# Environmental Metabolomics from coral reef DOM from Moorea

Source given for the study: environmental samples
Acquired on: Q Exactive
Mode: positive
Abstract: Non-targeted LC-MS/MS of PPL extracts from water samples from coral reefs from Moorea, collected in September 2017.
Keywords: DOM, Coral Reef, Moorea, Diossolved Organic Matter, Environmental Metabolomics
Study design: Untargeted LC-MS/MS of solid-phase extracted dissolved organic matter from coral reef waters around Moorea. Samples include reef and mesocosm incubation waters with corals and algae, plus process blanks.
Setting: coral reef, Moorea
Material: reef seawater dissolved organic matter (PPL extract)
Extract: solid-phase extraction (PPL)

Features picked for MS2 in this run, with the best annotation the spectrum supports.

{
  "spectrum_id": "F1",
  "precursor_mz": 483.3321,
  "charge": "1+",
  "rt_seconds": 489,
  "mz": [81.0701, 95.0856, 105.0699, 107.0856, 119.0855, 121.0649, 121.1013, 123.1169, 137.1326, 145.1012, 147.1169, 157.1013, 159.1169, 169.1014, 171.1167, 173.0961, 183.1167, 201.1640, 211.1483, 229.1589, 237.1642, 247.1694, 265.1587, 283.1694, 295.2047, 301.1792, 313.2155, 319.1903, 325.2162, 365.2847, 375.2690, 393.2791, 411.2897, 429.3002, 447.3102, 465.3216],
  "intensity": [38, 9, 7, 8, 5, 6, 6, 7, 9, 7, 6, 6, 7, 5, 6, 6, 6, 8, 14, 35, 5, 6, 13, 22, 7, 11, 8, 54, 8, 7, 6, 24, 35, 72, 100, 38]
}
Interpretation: Likely formula C27H46O7 ([M+H]+, ion C27H47O7+). Class: Steroids and steroid derivatives. Estimated probability 0.97.
Fragment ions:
  81.0701 = C6H9+
  95.0856 = C7H11+
  105.0699 = C8H9+
  107.0856 = C8H11+
  119.0855 = C9H11+
  121.0649 = C8H9O+
  121.1013 = C9H13+
  123.1169 = C9H15+
  137.1326 = C10H17+
  145.1012 = C11H13+
  147.1169 = C11H15+
  157.1013 = C12H13+
  159.1169 = C12H15+
  169.1014 = C13H13+
  171.1167 = C13H15+
  173.0961 = C12H13O+
  183.1167 = C14H15+
  201.1640 = C15H21+
  211.1483 = C16H19+
  229.1589 = C16H21O+
  237.1642 = C18H21+
  247.1694 = C16H23O2+
  265.1587 = C19H21O+
  365.2847 = C26H37O+ (loss of CH10O6)
  393.2791 = C27H37O2+ (loss of H10O5)
  411.2897 = C27H39O3+ (loss of H8O4)
  429.3002 = C27H41O4+ (loss of 3 H2O)
  447.3102 = C27H43O5+ (loss of 2 H2O)
  465.3216 = C27H45O6+ (loss of H2O)

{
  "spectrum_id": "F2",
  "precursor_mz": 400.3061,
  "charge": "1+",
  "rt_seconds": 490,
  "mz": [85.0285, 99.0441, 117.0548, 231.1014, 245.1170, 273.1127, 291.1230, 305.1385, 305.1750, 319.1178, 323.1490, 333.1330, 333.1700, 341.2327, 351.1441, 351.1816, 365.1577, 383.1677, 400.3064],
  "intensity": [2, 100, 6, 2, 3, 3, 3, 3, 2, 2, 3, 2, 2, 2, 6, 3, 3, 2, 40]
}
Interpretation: Ion formula C22H42NO5+; adduct and structure open. Estimated probability 0.96.
Fragment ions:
  99.0441 = C5H7O2+
  117.0548 = C5H9O3+
  400.3064 = C22H42NO5+ (precursor)

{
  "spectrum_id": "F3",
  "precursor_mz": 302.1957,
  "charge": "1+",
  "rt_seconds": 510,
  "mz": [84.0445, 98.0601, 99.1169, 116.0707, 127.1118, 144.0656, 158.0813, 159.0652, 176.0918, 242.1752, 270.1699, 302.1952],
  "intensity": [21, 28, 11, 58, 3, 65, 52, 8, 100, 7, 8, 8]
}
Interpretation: Glu-C10:0, CCCCCCCCCC(=O)NC(CCC(=O)O)C(=O)O or a close isomer (C15H27NO5, [M+H]+). Class: Carboxylic acids and derivatives. Estimated probability 0.90.
Fragment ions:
  84.0445 = C4H6NO+
  98.0601 = C5H8NO+
  99.1169 = C7H15+
  116.0707 = C5H10NO2+ (loss of C10H18O3)
  144.0656 = C6H10NO3+ (loss of C9H18O2)
  158.0813 = C7H12NO3+ (loss of C8H16O2)
  159.0652 = C7H11O4+ (loss of C8H17NO)
  176.0918 = C7H14NO4+ (loss of C8H14O)
  242.1752 = C13H24NO3+ (loss of C2H4O2)
  270.1699 = C14H24NO4+ (loss of CH4O)
  302.1952 = C15H28NO5+ (precursor)

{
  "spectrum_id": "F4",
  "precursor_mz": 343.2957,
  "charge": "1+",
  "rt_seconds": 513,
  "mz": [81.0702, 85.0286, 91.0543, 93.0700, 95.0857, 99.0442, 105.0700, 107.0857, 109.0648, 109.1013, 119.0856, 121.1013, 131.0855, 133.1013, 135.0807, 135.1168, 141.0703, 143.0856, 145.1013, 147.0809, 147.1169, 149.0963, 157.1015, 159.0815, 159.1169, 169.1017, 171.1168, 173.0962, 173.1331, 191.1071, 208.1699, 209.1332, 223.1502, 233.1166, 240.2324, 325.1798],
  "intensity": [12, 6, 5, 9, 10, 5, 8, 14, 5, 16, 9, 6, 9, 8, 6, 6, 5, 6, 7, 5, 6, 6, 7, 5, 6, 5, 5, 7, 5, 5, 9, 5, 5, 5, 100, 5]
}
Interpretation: Ion formula C19H39N2O3+; adduct and structure open. Estimated probability 1.00.
Fragment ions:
  81.0702 = C6H9+
  85.0286 = C4H5O2+
  91.0543 = C7H7+
  93.0700 = C7H9+
  95.0857 = C7H11+
  99.0442 = C5H7O2+
  105.0700 = C8H9+
  107.0857 = C8H11+
  109.0648 = C7H9O+
  109.1013 = C8H13+
  119.0856 = C9H11+
  121.1013 = C9H13+
  131.0855 = C10H11+
  133.1013 = C10H13+
  135.0807 = C9H11O+
  135.1168 = C10H15+
  141.0703 = C11H9+
  143.0856 = C11H11+
  145.1013 = C11H13+ (loss of C8H26N2O3)
  147.0809 = C10H11O+ (loss of C9H28N2O2)
  147.1169 = C11H15+ (loss of C8H24N2O3)
  149.0963 = C10H13O+ (loss of C9H26N2O2)
  157.1015 = C12H13+ (loss of C7H26N2O3)
  159.0815 = C11H11O+ (loss of C8H28N2O2)
  159.1169 = C12H15+ (loss of C7H24N2O3)
  169.1017 = C13H13+ (loss of C6H26N2O3)
  171.1168 = C13H15+ (loss of C6H24N2O3)
  173.0962 = C12H13O+ (loss of C7H26N2O2)
  173.1331 = C13H17+ (loss of C6H22N2O3)
  240.2324 = C15H30NO+ (loss of C4H9NO2)

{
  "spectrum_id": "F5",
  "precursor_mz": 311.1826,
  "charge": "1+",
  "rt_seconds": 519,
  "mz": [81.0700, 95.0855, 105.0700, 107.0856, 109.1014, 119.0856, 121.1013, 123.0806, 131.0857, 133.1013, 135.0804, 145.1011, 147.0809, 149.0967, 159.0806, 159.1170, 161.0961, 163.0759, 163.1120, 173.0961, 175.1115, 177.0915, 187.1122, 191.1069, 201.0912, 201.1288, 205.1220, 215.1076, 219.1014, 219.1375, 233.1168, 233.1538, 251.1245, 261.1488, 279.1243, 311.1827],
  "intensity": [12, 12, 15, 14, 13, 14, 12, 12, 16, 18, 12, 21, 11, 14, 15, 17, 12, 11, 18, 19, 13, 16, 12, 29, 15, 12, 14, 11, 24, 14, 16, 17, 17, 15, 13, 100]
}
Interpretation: Ion formula C15H28NaO5+; adduct and structure open. This ion alone may not settle the call. Estimated probability 0.98.
Fragment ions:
  81.0700 = C6H9+
  95.0855 = C7H11+
  105.0700 = C8H9+
  107.0856 = C8H11+
  109.1014 = C8H13+
  119.0856 = C9H11+ (loss of C6H17NaO5)
  121.1013 = C9H13+ (loss of C6H15NaO5)
  123.0806 = C8H11O+ (loss of C7H17NaO4)
  131.0857 = C10H11+ (loss of C5H17NaO5)
  133.1013 = C10H13+ (loss of C5H15NaO5)
  135.0804 = C9H11O+ (loss of C6H17NaO4)
  145.1011 = C11H13+ (loss of C4H15NaO5)
  147.0809 = C10H11O+ (loss of C5H17NaO4)
  149.0967 = C10H13O+ (loss of C5H15NaO4)
  159.0806 = C11H11O+ (loss of C4H17NaO4)
  159.1170 = C12H15+ (loss of C3H13NaO5)
  161.0961 = C11H13O+ (loss of C4H15NaO4)
  163.0759 = C10H11O2+ (loss of C5H17NaO3)
  163.1120 = C11H15O+ (loss of C4H13NaO4)
  173.0961 = C12H13O+ (loss of C3H15NaO4)
  175.1115 = C12H15O+ (loss of C3H13NaO4)
  187.1122 = C13H15O+ (loss of C2H13NaO4)
  191.1069 = C12H15O2+ (loss of C3H13NaO3)
  205.1220 = C13H17O2+ (loss of C2H11NaO3)
  219.1375 = C14H19O2+ (loss of CH9NaO3)
  233.1538 = C15H21O2+ (loss of H7NaO3)
  251.1245 = C12H20NaO4+ (loss of C3H8O)
  311.1827 = C15H28NaO5+ (precursor)

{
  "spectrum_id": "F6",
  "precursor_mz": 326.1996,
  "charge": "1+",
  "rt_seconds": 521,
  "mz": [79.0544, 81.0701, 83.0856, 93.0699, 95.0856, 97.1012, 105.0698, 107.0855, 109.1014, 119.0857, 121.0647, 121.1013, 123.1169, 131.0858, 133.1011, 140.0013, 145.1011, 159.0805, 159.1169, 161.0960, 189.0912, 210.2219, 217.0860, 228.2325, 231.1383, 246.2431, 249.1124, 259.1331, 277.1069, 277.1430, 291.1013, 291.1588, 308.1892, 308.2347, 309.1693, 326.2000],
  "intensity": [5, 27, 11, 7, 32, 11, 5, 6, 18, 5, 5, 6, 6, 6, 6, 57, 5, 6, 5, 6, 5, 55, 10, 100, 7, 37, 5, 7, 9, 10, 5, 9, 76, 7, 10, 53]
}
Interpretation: Likely formula C14H31NO5S ([M+H]+, ion C14H32NO5S+). Estimated probability 0.94.
Fragment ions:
  79.0544 = C6H7+
  81.0701 = C6H9+
  83.0856 = C6H11+
  93.0699 = C7H9+
  95.0856 = C7H11+
  97.1012 = C7H13+
  105.0698 = C8H9+
  107.0855 = C8H11+
  109.1014 = C8H13+
  119.0857 = C9H11+
  121.0647 = C8H9O+
  121.1013 = C9H13+
  123.1169 = C9H15+
  131.0858 = C10H11+ (loss of C4H21NO5S)
  133.1011 = C10H13+ (loss of C4H19NO5S)
  140.0013 = C2H6NO4S+ (loss of C12H26O)
  145.1011 = C11H13+ (loss of C3H19NO5S)
  159.0805 = C11H11O+ (loss of C3H21NO4S)
  159.1169 = C12H15+ (loss of C2H17NO5S)
  161.0960 = C11H13O+ (loss of C3H19NO4S)
  228.2325 = C14H30NO+ (loss of H2O4S)
  246.2431 = C14H32NO2+ (loss of SO3)
  308.1892 = C14H30NO4S+ (loss of H2O)
  326.2000 = C14H32NO5S+ (precursor)
Possible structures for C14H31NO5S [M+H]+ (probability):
  14% CCCCCCCCCCCC(O)C(N)COS(=O)(=O)O (in silico)
  86% other

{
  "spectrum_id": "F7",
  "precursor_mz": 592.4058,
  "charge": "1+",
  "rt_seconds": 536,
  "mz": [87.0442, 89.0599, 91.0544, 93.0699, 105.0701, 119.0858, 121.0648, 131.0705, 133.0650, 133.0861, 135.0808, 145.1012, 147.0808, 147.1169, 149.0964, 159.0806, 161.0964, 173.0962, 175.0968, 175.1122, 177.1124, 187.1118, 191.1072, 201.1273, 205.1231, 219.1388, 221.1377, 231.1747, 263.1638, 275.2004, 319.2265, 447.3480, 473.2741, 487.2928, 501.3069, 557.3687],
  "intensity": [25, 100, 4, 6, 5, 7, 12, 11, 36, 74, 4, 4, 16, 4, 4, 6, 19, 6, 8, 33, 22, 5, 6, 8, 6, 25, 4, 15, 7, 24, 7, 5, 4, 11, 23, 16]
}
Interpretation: Likely formula C30H54O10 ([M+NH4]+, ion C30H58NO10+). Estimated probability 0.97.
Fragment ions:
  87.0442 = C4H7O2+
  89.0599 = C4H9O2+
  91.0544 = C7H7+
  93.0699 = C7H9+
  105.0701 = C8H9+
  119.0858 = C9H11+
  121.0648 = C8H9O+
  131.0705 = C6H11O3+
  133.0650 = C9H9O+
  133.0861 = C6H13O3+
  135.0808 = C9H11O+
  145.1012 = C11H13+
  147.0808 = C10H11O+
  147.1169 = C11H15+
  149.0964 = C10H13O+
  159.0806 = C11H11O+
  161.0964 = C11H13O+
  173.0962 = C12H13O+
  175.0968 = C8H15O4+
  175.1122 = C12H15O+
  177.1124 = C8H17O4+
  187.1118 = C13H15O+
  191.1072 = C12H15O2+
  201.1273 = C14H17O+
  205.1231 = C13H17O2+
  219.1388 = C14H19O2+
  221.1377 = C10H21O5+
  231.1747 = C16H23O+
  263.1638 = C16H23O3+
  275.2004 = C18H27O2+
  319.2265 = C20H31O3+
  447.3480 = C28H47O4+ (loss of C2H11NO6)
  557.3687 = C30H53O9+ (loss of H2O + NH3)

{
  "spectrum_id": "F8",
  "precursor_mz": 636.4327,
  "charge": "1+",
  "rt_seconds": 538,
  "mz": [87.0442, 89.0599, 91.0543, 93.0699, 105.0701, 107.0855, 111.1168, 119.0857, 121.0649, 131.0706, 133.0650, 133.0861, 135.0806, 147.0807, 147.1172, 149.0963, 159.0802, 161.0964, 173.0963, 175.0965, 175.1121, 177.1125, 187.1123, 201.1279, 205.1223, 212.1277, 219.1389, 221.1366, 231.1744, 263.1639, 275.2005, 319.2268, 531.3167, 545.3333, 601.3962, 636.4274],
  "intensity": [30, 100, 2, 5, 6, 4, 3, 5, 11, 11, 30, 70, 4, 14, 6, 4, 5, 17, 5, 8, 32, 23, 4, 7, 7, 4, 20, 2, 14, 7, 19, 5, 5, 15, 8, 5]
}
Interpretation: Likely formula C32H58O11 ([M+NH4]+, ion C32H62NO11+). Estimated probability 0.98.
Fragment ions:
  87.0442 = C4H7O2+
  89.0599 = C4H9O2+
  93.0699 = C7H9+
  105.0701 = C8H9+
  107.0855 = C8H11+
  119.0857 = C9H11+
  121.0649 = C8H9O+
  131.0706 = C6H11O3+
  133.0650 = C9H9O+
  133.0861 = C6H13O3+
  147.0807 = C10H11O+
  147.1172 = C11H15+
  159.0802 = C11H11O+
  161.0964 = C11H13O+
  173.0963 = C12H13O+
  175.0965 = C8H15O4+
  175.1121 = C12H15O+
  177.1125 = C8H17O4+
  187.1123 = C13H15O+
  201.1279 = C14H17O+
  205.1223 = C13H17O2+
  212.1277 = C11H18NO3+
  219.1389 = C14H19O2+
  231.1744 = C16H23O+
  263.1639 = C16H23O3+
  275.2005 = C18H27O2+
  319.2268 = C20H31O3+
  601.3962 = C32H57O10+ (loss of H2O + NH3)
  636.4274 = C32H62NO11+ (precursor)

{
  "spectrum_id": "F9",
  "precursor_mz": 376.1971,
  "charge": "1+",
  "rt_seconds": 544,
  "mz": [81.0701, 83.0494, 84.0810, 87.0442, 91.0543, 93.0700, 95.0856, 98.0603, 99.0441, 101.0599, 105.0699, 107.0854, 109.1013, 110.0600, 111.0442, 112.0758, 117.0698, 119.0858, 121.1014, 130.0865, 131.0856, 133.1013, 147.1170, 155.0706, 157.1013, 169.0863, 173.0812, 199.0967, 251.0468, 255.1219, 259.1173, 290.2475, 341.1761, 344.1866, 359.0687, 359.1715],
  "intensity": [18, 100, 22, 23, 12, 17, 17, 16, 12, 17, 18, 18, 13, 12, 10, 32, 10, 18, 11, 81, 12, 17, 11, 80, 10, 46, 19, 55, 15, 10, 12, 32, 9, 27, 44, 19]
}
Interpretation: Best ion formula, uncertain: C17H30NO8+. Estimated probability 0.54.
Fragment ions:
  81.0701 = C6H9+
  83.0494 = C5H7O+
  84.0810 = C5H10N+
  87.0442 = C4H7O2+
  91.0543 = C7H7+
  93.0700 = C7H9+
  95.0856 = C7H11+
  98.0603 = C5H8NO+
  99.0441 = C5H7O2+
  101.0599 = C5H9O2+
  105.0699 = C8H9+
  107.0854 = C8H11+
  109.1013 = C8H13+
  110.0600 = C6H8NO+
  111.0442 = C6H7O2+
  112.0758 = C6H10NO+
  117.0698 = C9H9+
  119.0858 = C9H11+
  121.1014 = C9H13+
  130.0865 = C6H12NO2+
  131.0856 = C10H11+
  133.1013 = C10H13+
  147.1170 = C11H15+
  155.0706 = C8H11O3+
  157.1013 = C12H13+
  169.0863 = C9H13O3+
  173.0812 = C8H13O4+
  199.0967 = C10H15O4+ (loss of C7H15NO4)
  255.1219 = C13H19O5+ (loss of C4H11NO3)
  259.1173 = C12H19O6+ (loss of C5H11NO2)
  359.1715 = C17H27O8+ (loss of NH3)

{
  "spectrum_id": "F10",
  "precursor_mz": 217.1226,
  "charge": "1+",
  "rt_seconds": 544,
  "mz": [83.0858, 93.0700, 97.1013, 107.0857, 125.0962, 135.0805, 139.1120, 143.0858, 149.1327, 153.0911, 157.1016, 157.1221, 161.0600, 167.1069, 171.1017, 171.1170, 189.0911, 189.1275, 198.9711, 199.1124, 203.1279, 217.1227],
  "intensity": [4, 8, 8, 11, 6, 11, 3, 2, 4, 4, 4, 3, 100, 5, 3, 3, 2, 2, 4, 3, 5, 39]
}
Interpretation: Ion formula C14H17O2+; adduct and structure open. Estimated probability 1.00.
Fragment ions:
  83.0858 = C6H11+ (loss of C8H6O2)
  93.0700 = C7H9+ (loss of C7H8O2)
  97.1013 = C7H13+ (loss of C7H4O2)
  107.0857 = C8H11+ (loss of C6H6O2)
  125.0962 = C8H13O+ (loss of C6H4O)
  135.0805 = C9H11O+ (loss of C5H6O)
  161.0600 = C10H9O2+ (loss of C4H8)
  167.1069 = C10H15O2+ (loss of C4H2)
  217.1227 = C14H17O2+ (precursor)

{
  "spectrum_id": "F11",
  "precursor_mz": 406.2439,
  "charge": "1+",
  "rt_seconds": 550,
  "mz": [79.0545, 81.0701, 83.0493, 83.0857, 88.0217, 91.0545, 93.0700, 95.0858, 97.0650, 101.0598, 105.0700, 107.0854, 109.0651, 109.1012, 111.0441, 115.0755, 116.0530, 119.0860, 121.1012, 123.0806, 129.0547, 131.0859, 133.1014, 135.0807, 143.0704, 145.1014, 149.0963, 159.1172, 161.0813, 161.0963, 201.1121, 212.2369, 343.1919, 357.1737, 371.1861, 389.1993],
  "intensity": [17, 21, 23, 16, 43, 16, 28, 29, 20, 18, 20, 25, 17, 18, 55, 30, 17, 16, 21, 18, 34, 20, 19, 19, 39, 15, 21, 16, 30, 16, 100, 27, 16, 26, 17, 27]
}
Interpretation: Ion formula C19H36NO8+; adduct and structure open. Estimated probability 0.99.
Fragment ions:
  79.0545 = C6H7+
  81.0701 = C6H9+
  83.0493 = C5H7O+
  83.0857 = C6H11+
  91.0545 = C7H7+
  93.0700 = C7H9+
  95.0858 = C7H11+
  97.0650 = C6H9O+
  101.0598 = C5H9O2+
  105.0700 = C8H9+
  107.0854 = C8H11+
  109.0651 = C7H9O+
  109.1012 = C8H13+
  111.0441 = C6H7O2+
  115.0755 = C6H11O2+
  119.0860 = C9H11+
  121.1012 = C9H13+
  123.0806 = C8H11O+
  129.0547 = C6H9O3+
  131.0859 = C10H11+
  133.1014 = C10H13+
  135.0807 = C9H11O+
  143.0704 = C7H11O3+
  145.1014 = C11H13+
  149.0963 = C10H13O+
  159.1172 = C12H15+
  161.0813 = C7H13O4+
  161.0963 = C11H13O+
  201.1121 = C10H17O4+
  212.2369 = C14H30N+ (loss of C5H6O8)

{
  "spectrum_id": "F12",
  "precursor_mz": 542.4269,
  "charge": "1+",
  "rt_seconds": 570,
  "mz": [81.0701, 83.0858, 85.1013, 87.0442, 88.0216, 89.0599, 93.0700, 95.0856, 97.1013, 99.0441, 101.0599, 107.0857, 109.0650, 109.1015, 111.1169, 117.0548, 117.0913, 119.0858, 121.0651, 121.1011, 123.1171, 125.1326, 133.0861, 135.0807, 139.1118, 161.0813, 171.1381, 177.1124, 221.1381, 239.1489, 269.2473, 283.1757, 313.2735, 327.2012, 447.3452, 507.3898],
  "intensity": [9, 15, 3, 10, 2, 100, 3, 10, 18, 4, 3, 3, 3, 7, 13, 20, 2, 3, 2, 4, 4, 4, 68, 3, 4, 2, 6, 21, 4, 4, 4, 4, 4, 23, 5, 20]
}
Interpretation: Likely formula C27H56O9 ([M+NH4]+, ion C27H60NO9+). Estimated probability 0.97.
Fragment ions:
  81.0701 = C6H9+
  83.0858 = C6H11+
  87.0442 = C4H7O2+
  89.0599 = C4H9O2+
  95.0856 = C7H11+
  97.1013 = C7H13+
  99.0441 = C5H7O2+
  109.1015 = C8H13+
  111.1169 = C8H15+
  117.0548 = C5H9O3+
  125.1326 = C9H17+
  133.0861 = C6H13O3+
  171.1381 = C10H19O2+
  177.1124 = C8H17O4+
  239.1489 = C10H23O6+
  269.2473 = C17H33O2+
  283.1757 = C12H27O7+
  327.2012 = C14H31O8+
  507.3898 = C27H55O8+ (loss of H2O + NH3)

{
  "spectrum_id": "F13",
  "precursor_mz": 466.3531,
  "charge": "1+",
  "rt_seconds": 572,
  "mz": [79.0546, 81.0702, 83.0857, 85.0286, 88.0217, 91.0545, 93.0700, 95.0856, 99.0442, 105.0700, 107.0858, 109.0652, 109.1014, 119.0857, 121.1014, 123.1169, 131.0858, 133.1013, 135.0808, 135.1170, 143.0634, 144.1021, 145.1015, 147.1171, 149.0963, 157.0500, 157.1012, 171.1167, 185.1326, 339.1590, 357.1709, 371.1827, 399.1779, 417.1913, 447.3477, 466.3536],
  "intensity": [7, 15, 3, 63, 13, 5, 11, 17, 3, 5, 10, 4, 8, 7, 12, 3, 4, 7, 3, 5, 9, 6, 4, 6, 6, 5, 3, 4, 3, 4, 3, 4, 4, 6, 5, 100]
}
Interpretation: acylcarnitine; CAR 20:3;O; C27H47NO5; [M+H]+. The places of the oxygens and of any double bond are not determined.
Fragment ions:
  79.0546 = C6H7+
  81.0702 = C6H9+
  83.0857 = C6H11+
  85.0286 = C4H5O2+
  91.0545 = C7H7+
  93.0700 = C7H9+
  95.0856 = C7H11+
  99.0442 = C5H7O2+
  105.0700 = C8H9+
  107.0858 = C8H11+
  109.0652 = C7H9O+
  109.1014 = C8H13+
  119.0857 = C9H11+
  121.1014 = C9H13+
  123.1169 = C9H15+
  131.0858 = C10H11+
  133.1013 = C10H13+
  135.0808 = C9H11O+
  135.1170 = C10H15+
  144.1021 = C7H14NO2+
  145.1015 = C11H13+
  147.1171 = C11H15+
  149.0963 = C10H13O+
  157.0500 = C7H9O4+
  157.1012 = C12H13+
  171.1167 = C13H15+
  185.1326 = C14H17+
  466.3536 = C27H48NO5+ (precursor)

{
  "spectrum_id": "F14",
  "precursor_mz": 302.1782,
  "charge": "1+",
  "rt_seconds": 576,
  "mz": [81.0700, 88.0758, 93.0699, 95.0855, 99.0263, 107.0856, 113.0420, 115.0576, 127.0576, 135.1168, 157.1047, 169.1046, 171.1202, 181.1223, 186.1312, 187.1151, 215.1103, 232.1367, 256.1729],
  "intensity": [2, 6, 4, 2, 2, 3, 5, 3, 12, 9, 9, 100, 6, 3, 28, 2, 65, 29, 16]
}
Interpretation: Likely formula C15H27NO3S ([M+H]+, ion C15H28NO3S+). Class: Carboxylic acids and derivatives. Estimated probability 0.96.
Fragment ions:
  88.0758 = C4H10NO+
  93.0699 = C7H9+
  113.0420 = C6H9S+ (loss of C9H19NO3)
  127.0576 = C7H11S+ (loss of C8H17NO3)
  135.1168 = C10H15+ (loss of C5H13NO3S)
  157.1047 = C9H17S+ (loss of C6H11NO3)
  169.1046 = C10H17S+ (loss of C5H11NO3)
  171.1202 = C10H19S+ (loss of C5H9NO3)
  186.1312 = C10H20NS+ (loss of C5H8O3)
  215.1103 = C11H19O2S+ (loss of C4H9NO)
  232.1367 = C11H22NO2S+ (loss of C4H6O)
  256.1729 = C14H26NOS+ (loss of CH2O2)

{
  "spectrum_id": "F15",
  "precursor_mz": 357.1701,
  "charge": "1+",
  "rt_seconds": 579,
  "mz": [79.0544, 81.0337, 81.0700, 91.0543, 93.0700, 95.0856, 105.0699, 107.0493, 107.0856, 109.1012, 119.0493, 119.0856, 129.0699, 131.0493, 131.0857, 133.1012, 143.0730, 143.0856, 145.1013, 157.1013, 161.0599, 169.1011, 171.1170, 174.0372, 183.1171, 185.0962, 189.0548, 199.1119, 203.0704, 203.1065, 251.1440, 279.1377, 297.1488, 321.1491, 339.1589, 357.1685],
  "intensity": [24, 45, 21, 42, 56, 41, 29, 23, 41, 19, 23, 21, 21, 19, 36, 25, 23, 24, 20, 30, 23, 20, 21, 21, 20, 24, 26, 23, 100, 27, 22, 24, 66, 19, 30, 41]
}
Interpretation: Ion formula C21H25O5+; adduct and structure open. Estimated probability 1.00.
Fragment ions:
  79.0544 = C6H7+
  81.0337 = C5H5O+
  81.0700 = C6H9+
  91.0543 = C7H7+
  93.0700 = C7H9+
  95.0856 = C7H11+
  105.0699 = C8H9+
  107.0493 = C7H7O+
  107.0856 = C8H11+
  109.1012 = C8H13+
  119.0493 = C8H7O+
  119.0856 = C9H11+
  129.0699 = C10H9+
  131.0493 = C9H7O+
  131.0857 = C10H11+
  133.1012 = C10H13+
  143.0856 = C11H11+
  145.1013 = C11H13+
  157.1013 = C12H13+
  161.0599 = C10H9O2+ (loss of C11H16O3)
  169.1011 = C13H13+ (loss of C8H12O5)
  171.1170 = C13H15+ (loss of C8H10O5)
  183.1171 = C14H15+ (loss of C7H10O5)
  185.0962 = C13H13O+ (loss of C8H12O4)
  189.0548 = C11H9O3+ (loss of C10H16O2)
  199.1119 = C14H15O+ (loss of C7H10O4)
  203.0704 = C12H11O3+ (loss of C9H14O2)
  203.1065 = C13H15O2+ (loss of C8H10O3)
  251.1440 = C18H19O+ (loss of C3H6O4)
  279.1377 = C19H19O2+ (loss of C2H6O3)
  297.1488 = C19H21O3+ (loss of C2H4O2)
  321.1491 = C21H21O3+ (loss of 2 H2O)
  339.1589 = C21H23O4+ (loss of H2O)
  357.1685 = C21H25O5+ (precursor)

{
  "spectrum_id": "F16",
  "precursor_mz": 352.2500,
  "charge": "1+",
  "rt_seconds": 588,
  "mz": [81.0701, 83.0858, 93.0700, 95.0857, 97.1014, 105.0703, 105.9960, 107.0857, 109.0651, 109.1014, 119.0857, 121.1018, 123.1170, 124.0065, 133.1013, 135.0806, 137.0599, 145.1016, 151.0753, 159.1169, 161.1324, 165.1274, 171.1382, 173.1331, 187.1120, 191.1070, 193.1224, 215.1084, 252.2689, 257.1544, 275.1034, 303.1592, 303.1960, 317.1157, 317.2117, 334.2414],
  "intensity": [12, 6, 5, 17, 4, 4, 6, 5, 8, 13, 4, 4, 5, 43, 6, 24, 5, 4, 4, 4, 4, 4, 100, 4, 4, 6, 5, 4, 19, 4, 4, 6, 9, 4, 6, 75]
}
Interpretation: Likely formula C17H37NO4S ([M+H]+, ion C17H38NO4S+). Estimated probability 0.97.
Fragment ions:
  81.0701 = C6H9+
  83.0858 = C6H11+
  93.0700 = C7H9+
  95.0857 = C7H11+
  97.1014 = C7H13+
  105.9960 = C2H4NO2S+
  107.0857 = C8H11+
  109.0651 = C7H9O+
  109.1014 = C8H13+
  119.0857 = C9H11+
  123.1170 = C9H15+
  124.0065 = C2H6NO3S+
  133.1013 = C10H13+
  135.0806 = C9H11O+
  137.0599 = C8H9O2+
  145.1016 = C11H13+
  171.1382 = C10H19O2+ (loss of C7H19NO2S)
  193.1224 = C12H17O2+ (loss of C5H21NO2S)
  252.2689 = C17H34N+ (loss of H4O4S)
  334.2414 = C17H36NO3S+ (loss of H2O)

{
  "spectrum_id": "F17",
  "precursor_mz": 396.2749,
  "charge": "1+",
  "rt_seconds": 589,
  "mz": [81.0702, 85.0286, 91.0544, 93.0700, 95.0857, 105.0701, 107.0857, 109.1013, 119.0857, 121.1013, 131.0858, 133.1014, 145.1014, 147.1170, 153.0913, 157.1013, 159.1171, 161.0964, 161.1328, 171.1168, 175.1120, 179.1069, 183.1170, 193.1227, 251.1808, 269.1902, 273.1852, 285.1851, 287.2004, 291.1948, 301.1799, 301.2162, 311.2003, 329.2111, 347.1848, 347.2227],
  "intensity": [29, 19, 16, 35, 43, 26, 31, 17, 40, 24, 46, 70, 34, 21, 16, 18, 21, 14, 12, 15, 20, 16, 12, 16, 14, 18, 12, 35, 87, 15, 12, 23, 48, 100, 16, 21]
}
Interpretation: Ion formula C22H38NO5+; adduct and structure open. Estimated probability 1.00.
Fragment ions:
  81.0702 = C6H9+
  85.0286 = C4H5O2+
  91.0544 = C7H7+
  93.0700 = C7H9+
  95.0857 = C7H11+
  105.0701 = C8H9+
  107.0857 = C8H11+
  109.1013 = C8H13+
  119.0857 = C9H11+
  121.1013 = C9H13+
  131.0858 = C10H11+
  133.1014 = C10H13+
  145.1014 = C11H13+
  147.1170 = C11H15+
  153.0913 = C9H13O2+
  157.1013 = C12H13+
  159.1171 = C12H15+
  161.0964 = C11H13O+
  161.1328 = C12H17+
  171.1168 = C13H15+
  175.1120 = C12H15O+
  179.1069 = C11H15O2+
  183.1170 = C14H15+
  193.1227 = C12H17O2+
  269.1902 = C19H25O+ (loss of C3H13NO4)
  285.1851 = C19H25O2+ (loss of C3H13NO3)
  287.2004 = C19H27O2+ (loss of C3H11NO3)
  291.1948 = C18H27O3+ (loss of C4H11NO2)
  301.1799 = C19H25O3+ (loss of C3H13NO2)
  301.2162 = C20H29O2+ (loss of C2H9NO3)
  311.2003 = C21H27O2+ (loss of CH11NO3)
  329.2111 = C21H29O3+ (loss of CH9NO2)
  347.2227 = C21H31O4+ (loss of CH7NO)

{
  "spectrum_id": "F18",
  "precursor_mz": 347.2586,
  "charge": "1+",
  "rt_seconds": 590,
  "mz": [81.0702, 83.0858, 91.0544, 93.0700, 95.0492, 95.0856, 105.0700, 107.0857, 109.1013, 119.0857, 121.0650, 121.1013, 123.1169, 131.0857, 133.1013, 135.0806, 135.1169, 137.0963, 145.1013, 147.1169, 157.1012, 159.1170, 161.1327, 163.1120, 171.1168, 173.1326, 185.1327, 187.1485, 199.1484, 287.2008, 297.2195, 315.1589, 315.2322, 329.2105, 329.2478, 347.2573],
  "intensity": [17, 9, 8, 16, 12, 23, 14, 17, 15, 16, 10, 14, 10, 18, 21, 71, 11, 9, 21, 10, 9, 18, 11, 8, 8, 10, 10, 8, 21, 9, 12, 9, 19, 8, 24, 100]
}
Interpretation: Ion formula C22H35O3+; adduct and structure open. Estimated probability 1.00.
Fragment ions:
  81.0702 = C6H9+
  83.0858 = C6H11+
  91.0544 = C7H7+
  93.0700 = C7H9+
  95.0492 = C6H7O+
  95.0856 = C7H11+
  105.0700 = C8H9+
  107.0857 = C8H11+
  109.1013 = C8H13+
  119.0857 = C9H11+
  121.0650 = C8H9O+
  121.1013 = C9H13+
  123.1169 = C9H15+
  131.0857 = C10H11+
  133.1013 = C10H13+
  135.0806 = C9H11O+
  135.1169 = C10H15+
  137.0963 = C9H13O+
  145.1013 = C11H13+
  147.1169 = C11H15+
  157.1012 = C12H13+ (loss of C10H22O3)
  159.1170 = C12H15+ (loss of C10H20O3)
  161.1327 = C12H17+ (loss of C10H18O3)
  163.1120 = C11H15O+ (loss of C11H20O2)
  171.1168 = C13H15+ (loss of C9H20O3)
  173.1326 = C13H17+ (loss of C9H18O3)
  185.1327 = C14H17+ (loss of C8H18O3)
  187.1485 = C14H19+ (loss of C8H16O3)
  199.1484 = C15H19+ (loss of C7H16O3)
  287.2008 = C19H27O2+ (loss of C3H8O)
  315.2322 = C21H31O2+ (loss of CH4O)
  329.2478 = C22H33O2+ (loss of H2O)
  347.2573 = C22H35O3+ (precursor)
